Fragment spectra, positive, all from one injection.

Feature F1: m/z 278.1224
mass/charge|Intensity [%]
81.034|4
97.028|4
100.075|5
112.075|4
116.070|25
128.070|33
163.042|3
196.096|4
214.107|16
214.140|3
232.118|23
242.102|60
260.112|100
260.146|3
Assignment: Likely formula C11H19NO7 ([M+H]+, ion C11H20NO7+). Estimated probability 0.97. It comes off at 39 s.
Annotated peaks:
- 260.112: C11H18NO6+ loss of H2O
- 242.102: C11H16NO5+ loss of 2 H2O
- 232.118: C10H18NO5+ loss of CH2O2
- 214.107: C10H16NO4+ loss of CH2O2 + H2O
- 196.096: C10H14NO3+ loss of CH6O4
- 128.070: C6H10NO2+
- 116.070: C5H10NO2+
- 100.075: C5H10NO+
Chance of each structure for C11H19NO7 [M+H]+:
- N-(1-Deoxy-1-fructosyl)proline, O=C(O)C1CCCN1CC1(O)OC(CO)C(O)C1O 0.27
- O=C(O)C1CCCN1CC1(O)OCC(O)C(O)C1O 0.16
- O=C(OCC1OC(O)C(O)C(O)C1O)C1CCCN1 0.04
- O=CC(O)C(O)C(O)C(O)CN1CCCC1C(=O)O (in silico) 0.04
- something else 0.49

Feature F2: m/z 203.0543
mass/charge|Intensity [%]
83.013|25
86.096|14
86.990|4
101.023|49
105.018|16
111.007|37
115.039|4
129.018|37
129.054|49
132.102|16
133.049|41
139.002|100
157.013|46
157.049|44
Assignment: Level 4: C8H11O6+. It comes off at 43 s.
Annotated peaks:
- 157.049: C7H9O4+ loss of CH2O2
- 157.013: C6H5O5+ loss of C2H6O
- 133.049: C5H9O4+ loss of C3H2O2
- 129.054: C6H9O3+ loss of C2H2O3
- 129.018: C5H5O4+ loss of C3H6O2
- 115.039: C5H7O3+ loss of C3H4O3
- 111.007: C5H3O3+ loss of C3H8O3
- 105.018: C3H5O4+ loss of C5H6O2
- 101.023: C4H5O3+
- 83.013: C4H3O2+

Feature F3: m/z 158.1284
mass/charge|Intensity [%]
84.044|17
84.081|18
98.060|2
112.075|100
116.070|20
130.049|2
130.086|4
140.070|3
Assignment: Likely formula C7H15N3O ([M+H]+, ion C7H16N3O+). Estimated probability 0.93. It comes off at 33 s.
Annotated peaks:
- 112.075: C6H10NO+ loss of CH6N2
- 84.081: C5H10N+ loss of C2H6N2O
- 84.044: C4H6NO+ loss of C3H10N2

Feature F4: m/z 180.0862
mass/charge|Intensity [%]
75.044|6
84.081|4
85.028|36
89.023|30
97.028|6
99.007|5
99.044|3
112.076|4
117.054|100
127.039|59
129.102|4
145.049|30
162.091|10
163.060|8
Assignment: Likely formula C6H10O5 ([M+NH4]+, ion C6H14NO5+). Likely class: Lactones. Estimated probability 0.94. It comes off at 36 s.
Annotated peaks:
- 163.060: C6H11O5+ loss of NH3
- 145.049: C6H9O4+ loss of H2O + NH3
- 127.039: C6H7O3+ loss of 2 H2O + NH3
- 117.054: C5H9O3+ loss of CH5NO2
- 99.007: C4H3O3+ loss of C2H11NO2
- 97.028: C5H5O2+ loss of CH9NO3
- 89.023: C3H5O3+ loss of C3H9NO2
- 85.028: C4H5O2+ loss of C2H9NO3
- 75.044: C3H7O2+
Chance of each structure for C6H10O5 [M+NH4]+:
- Meglutol, CC(O)(CC(=O)O)CC(=O)O 0.41
- ethyl (2S,3R)-2,3-dihydroxy-4-oxobutanoate, CCOC(=O)C(O)C(O)C=O 0.05
- something else 0.54

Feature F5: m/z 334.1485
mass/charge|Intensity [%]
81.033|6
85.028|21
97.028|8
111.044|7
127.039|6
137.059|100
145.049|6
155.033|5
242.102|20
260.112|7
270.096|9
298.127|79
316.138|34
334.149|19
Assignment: The ion is C14H24NO8+. Estimated probability 0.99. It comes off at 41 s.
Annotated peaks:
- 334.149: C14H24NO8+ precursor
- 316.138: C14H22NO7+ loss of H2O
- 298.127: C14H20NO6+ loss of 2 H2O
- 270.096: C12H16NO6+ loss of C2H8O2
- 260.112: C11H18NO6+ loss of C3H6O2
- 242.102: C11H16NO5+ loss of C3H8O3
- 155.033: C7H7O4+
- 145.049: C6H9O4+
- 137.059: C8H9O2+
- 127.039: C6H7O3+
- 111.044: C6H7O2+
- 97.028: C5H5O2+
- 85.028: C4H5O2+
- 81.033: C5H5O+

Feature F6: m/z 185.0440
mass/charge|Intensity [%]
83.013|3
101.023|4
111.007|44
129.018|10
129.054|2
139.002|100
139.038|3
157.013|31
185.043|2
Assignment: The ion is C8H9O5+. Estimated probability 1.00. It comes off at 45 s.
Annotated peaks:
- 185.043: C8H9O5+ precursor
- 157.013: C6H5O5+ loss of C2H4
- 129.018: C5H5O4+ loss of C3H4O
- 111.007: C5H3O3+ loss of C3H6O2

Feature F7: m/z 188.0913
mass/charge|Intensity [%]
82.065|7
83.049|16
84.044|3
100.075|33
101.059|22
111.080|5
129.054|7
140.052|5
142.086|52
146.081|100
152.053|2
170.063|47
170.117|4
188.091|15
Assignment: Likely formula C8H13NO4 ([M+H]+, ion C8H14NO4+). Estimated probability 0.92. It comes off at 41 s.
Annotated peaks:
- 188.091: C8H14NO4+ precursor
- 146.081: C6H12NO3+ loss of C2H2O
- 142.086: C7H12NO2+ loss of CH2O2
- 129.054: C6H9O3+ loss of C2H5NO
- 111.080: C7H11O+ loss of CH3NO3
- 101.059: C5H9O2+ loss of C3H5NO2
- 100.075: C5H10NO+ loss of C3H4O3
- 83.049: C5H7O+
- 82.065: C5H8N+

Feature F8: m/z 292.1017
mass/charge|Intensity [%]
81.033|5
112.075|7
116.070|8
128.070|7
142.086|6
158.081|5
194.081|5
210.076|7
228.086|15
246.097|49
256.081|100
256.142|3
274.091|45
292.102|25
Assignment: The ion is C11H18NO8+. Likely class: Carboxylic acids and derivatives. Estimated probability 1.00. It comes off at 34 s.
Annotated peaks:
- 292.102: C11H18NO8+ precursor
- 274.091: C11H16NO7+ loss of H2O
- 256.081: C11H14NO6+ loss of 2 H2O
- 246.097: C10H16NO6+ loss of CH2O2
- 228.086: C10H14NO5+ loss of CH2O2 + H2O
- 210.076: C10H12NO4+ loss of CH6O4
- 194.081: C10H12NO3+ loss of CH6O5
- 158.081: C7H12NO3+
- 142.086: C7H12NO2+
- 128.070: C6H10NO2+
- 116.070: C5H10NO2+
- 112.075: C6H10NO+
- 81.033: C5H5O+

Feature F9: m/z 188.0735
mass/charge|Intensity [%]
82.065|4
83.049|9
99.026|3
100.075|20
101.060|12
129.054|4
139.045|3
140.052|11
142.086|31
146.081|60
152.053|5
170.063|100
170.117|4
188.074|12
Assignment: Likely formula C8H13NO2S ([M+H]+, ion C8H14NO2S+). Estimated probability 0.98. It comes off at 44 s.
Annotated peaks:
- 188.074: C8H14NO2S+ precursor
- 170.063: C8H12NOS+ loss of H2O
- 152.053: C8H10NS+ loss of 2 H2O
- 142.086: C7H12NO2+ loss of CH2S
- 140.052: C7H10NS+ loss of CH4O2
- 101.060: C5H9O2+ loss of C3H5NS
- 100.075: C5H10NO+ loss of C3H4OS
- 83.049: C5H7O+
- 82.065: C5H8N+

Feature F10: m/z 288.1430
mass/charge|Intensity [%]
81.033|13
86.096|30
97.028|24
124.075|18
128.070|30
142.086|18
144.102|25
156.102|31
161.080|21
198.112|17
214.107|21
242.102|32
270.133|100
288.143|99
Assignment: The ion is C13H22NO6+. Estimated probability 0.97. It comes off at 32 s.
Annotated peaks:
- 288.143: C13H22NO6+ precursor
- 270.133: C13H20NO5+ loss of H2O
- 242.102: C11H16NO5+ loss of C2H6O
- 214.107: C10H16NO4+ loss of C3H6O2
- 198.112: C10H16NO3+ loss of C3H6O3
- 161.080: C7H13O4+
- 156.102: C8H14NO2+
- 144.102: C7H14NO2+
- 142.086: C7H12NO2+
- 128.070: C6H10NO2+
- 124.075: C7H10NO+
- 97.028: C5H5O2+
- 86.096: C5H12N+
- 81.033: C5H5O+

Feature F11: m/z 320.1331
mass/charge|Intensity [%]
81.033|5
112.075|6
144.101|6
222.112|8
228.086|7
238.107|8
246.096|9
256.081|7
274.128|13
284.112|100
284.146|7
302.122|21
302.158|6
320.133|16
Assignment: The ion is C13H22NO8+. Likely class: Carboxylic acids and derivatives. Estimated probability 1.00. It comes off at 37 s.
Annotated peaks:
- 320.133: C13H22NO8+ precursor
- 302.122: C13H20NO7+ loss of H2O
- 284.112: C13H18NO6+ loss of 2 H2O
- 274.128: C12H20NO6+ loss of CH2O2
- 256.081: C11H14NO6+ loss of C2H8O2
- 246.096: C10H16NO6+ loss of C3H6O2
- 238.107: C12H16NO4+ loss of CH6O4
- 228.086: C10H14NO5+ loss of C3H8O3
- 222.112: C12H16NO3+ loss of CH6O5
- 144.101: C7H14NO2+
- 112.075: C6H10NO+
- 81.033: C5H5O+

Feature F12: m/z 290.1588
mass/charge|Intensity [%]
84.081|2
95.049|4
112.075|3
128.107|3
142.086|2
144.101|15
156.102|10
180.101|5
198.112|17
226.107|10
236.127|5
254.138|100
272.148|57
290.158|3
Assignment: Likely formula C13H23NO6 ([M+H]+, ion C13H24NO6+). Estimated probability 0.84. It comes off at 38 s.
Annotated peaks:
- 290.158: C13H24NO6+ precursor
- 272.148: C13H22NO5+ loss of H2O
- 254.138: C13H20NO4+ loss of 2 H2O
- 236.127: C13H18NO3+ loss of 3 H2O
- 226.107: C11H16NO4+ loss of C2H8O2
- 198.112: C10H16NO3+ loss of C3H8O3
- 180.101: C10H14NO2+
- 156.102: C8H14NO2+
- 144.101: C7H14NO2+

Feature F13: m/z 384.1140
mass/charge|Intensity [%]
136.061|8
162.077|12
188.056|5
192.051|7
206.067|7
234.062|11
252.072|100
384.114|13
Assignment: Level 2: S-N6-succinyladenosine | C14H17N5O8 | [M+H]+ | C1(O)C(CO)OC(n2cnc3c(NC(CC(=O)O)C(=O)O)ncnc32)C1O. It comes off at 35 s.
Annotated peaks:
- 384.114: C14H18N5O8+ precursor
- 252.072: C9H10N5O4+
- 234.062: C9H8N5O3+
- 206.067: C8H8N5O2+
- 192.051: C7H6N5O2+
- 188.056: C8H6N5O+
- 162.077: C7H8N5+
- 136.061: C5H6N5+ protonated adenine

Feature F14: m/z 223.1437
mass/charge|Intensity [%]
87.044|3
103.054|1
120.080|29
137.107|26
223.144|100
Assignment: The ion is C12H19N2O2+. Estimated probability 0.98. It comes off at 37 s.
Annotated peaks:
- 223.144: C12H19N2O2+ precursor
- 137.107: C8H13N2+ loss of C4H6O2
- 120.080: C8H10N+
- 87.044: C4H7O2+

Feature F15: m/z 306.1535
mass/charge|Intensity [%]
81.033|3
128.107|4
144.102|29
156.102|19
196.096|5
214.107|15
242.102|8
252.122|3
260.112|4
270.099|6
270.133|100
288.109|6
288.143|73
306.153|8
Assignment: Likely formula C13H23NO7 ([M+H]+, ion C13H24NO7+). Likely class: Carboxylic acids and derivatives. Estimated probability 0.95. It comes off at 38 s.
Annotated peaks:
- 306.153: C13H24NO7+ precursor
- 288.143: C13H22NO6+ loss of H2O
- 270.133: C13H20NO5+ loss of 2 H2O
- 242.102: C11H16NO5+ loss of C2H8O2
- 214.107: C10H16NO4+ loss of C3H8O3
- 196.096: C10H14NO3+
- 156.102: C8H14NO2+
- 144.102: C7H14NO2+
Chance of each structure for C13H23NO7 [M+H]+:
- CCOC(=O)C1CCCN1CC(=O)C(O)C(O)C(O)CO (in silico) 0.15
- CCOC(=O)C1CCCN1CC1(O)OC(CO)C(O)C1O (in silico) 0.03
- CCOC(=O)C1CCCN1CC1(O)OCC(O)C(O)C1O (in silico) 0.03
- something else 0.79

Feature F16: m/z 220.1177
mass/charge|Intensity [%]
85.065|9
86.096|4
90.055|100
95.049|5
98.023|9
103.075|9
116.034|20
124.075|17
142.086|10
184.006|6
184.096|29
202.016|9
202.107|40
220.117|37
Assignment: Putatively pantothenic acid (C9H17NO5, [M+H]+): CC(C)(CO)C(O)C(=O)NCCC(=O)O. It comes off at 33 s.
Annotated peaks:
- 220.117: C9H18NO5+ precursor
- 202.107: C9H16NO4+ loss of H2O
- 184.096: C9H14NO3+ loss of 2 H2O
- 142.086: C7H12NO2+ loss of C2H6O3
- 124.075: C7H10NO+ loss of C2H8O4
- 116.034: C4H6NO3+
- 103.075: C5H11O2+
- 98.023: C4H4NO2+
- 95.049: C6H7O+
- 90.055: C3H8NO2+
- 86.096: C5H12N+
- 85.065: C5H9O+

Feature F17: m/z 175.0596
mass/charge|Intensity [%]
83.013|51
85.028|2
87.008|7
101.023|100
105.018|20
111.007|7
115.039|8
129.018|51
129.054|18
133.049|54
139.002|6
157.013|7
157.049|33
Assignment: The ion is C7H11O5+. Estimated probability 0.99. It comes off at 43 s.
Annotated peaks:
- 157.049: C7H9O4+ loss of H2O
- 133.049: C5H9O4+ loss of C2H2O
- 129.054: C6H9O3+ loss of CH2O2
- 129.018: C5H5O4+ loss of C2H6O
- 115.039: C5H7O3+ loss of C2H4O2
- 111.007: C5H3O3+ loss of C2H8O2
- 105.018: C3H5O4+ loss of C4H6O
- 101.023: C4H5O3+ loss of C3H6O2
- 87.008: C3H3O3+ loss of C4H8O2
- 83.013: C4H3O2+ loss of C3H8O3

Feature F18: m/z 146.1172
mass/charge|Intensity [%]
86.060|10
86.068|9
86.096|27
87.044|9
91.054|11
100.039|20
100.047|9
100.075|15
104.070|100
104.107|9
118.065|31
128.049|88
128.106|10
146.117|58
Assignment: The ion is C7H16NO2+. Estimated probability 0.99. It comes off at 44 s.
Annotated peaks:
- 146.117: C7H16NO2+ precursor
- 128.106: C7H14NO+ loss of H2O
- 104.107: C5H14NO+ loss of C2H2O
- 104.070: C4H10NO2+ loss of C3H6
- 100.075: C5H10NO+ loss of C2H6O
- 87.044: C4H7O2+ loss of C3H9N
- 86.096: C5H12N+ loss of C2H4O2
- 86.060: C4H8NO+ loss of C3H8O

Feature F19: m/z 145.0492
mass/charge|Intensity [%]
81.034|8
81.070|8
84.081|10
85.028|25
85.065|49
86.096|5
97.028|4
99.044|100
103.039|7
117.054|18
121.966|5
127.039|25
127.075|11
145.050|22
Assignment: The ion is C6H9O4+. Estimated probability 0.99. It comes off at 46 s.
Annotated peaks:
- 145.050: C6H9O4+ precursor
- 127.039: C6H7O3+ loss of H2O
- 117.054: C5H9O3+ loss of CO
- 103.039: C4H7O3+ loss of C2H2O
- 99.044: C5H7O2+ loss of CH2O2
- 97.028: C5H5O2+ loss of CH4O2
- 85.028: C4H5O2+ loss of C2H4O2
- 81.034: C5H5O+ loss of CH2O2 + H2O

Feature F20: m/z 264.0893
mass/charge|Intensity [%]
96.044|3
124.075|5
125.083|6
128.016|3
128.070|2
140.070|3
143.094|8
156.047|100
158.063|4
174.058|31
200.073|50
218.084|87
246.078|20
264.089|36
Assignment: Likely formula C10H17NO5S ([M+H]+, ion C10H18NO5S+). Likely class: Carboxylic acids and derivatives. Estimated probability 0.85. It comes off at 40 s.
Annotated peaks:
- 264.089: C10H18NO5S+ precursor
- 246.078: C10H16NO4S+ loss of H2O
- 218.084: C9H16NO3S+ loss of CH2O2
- 200.073: C9H14NO2S+ loss of CH2O2 + H2O
- 174.058: C7H12NO2S+ loss of C3H6O3
- 156.047: C7H10NOS+
- 124.075: C7H10NO+

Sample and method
Acquired on: Q Exactive
This injection: extract: methanol-water (1:1); material: wine stain extract; run type: standard; method: C18 reverse phase, ESI positive, Q Exactive
Title: phase2 1000 teeth
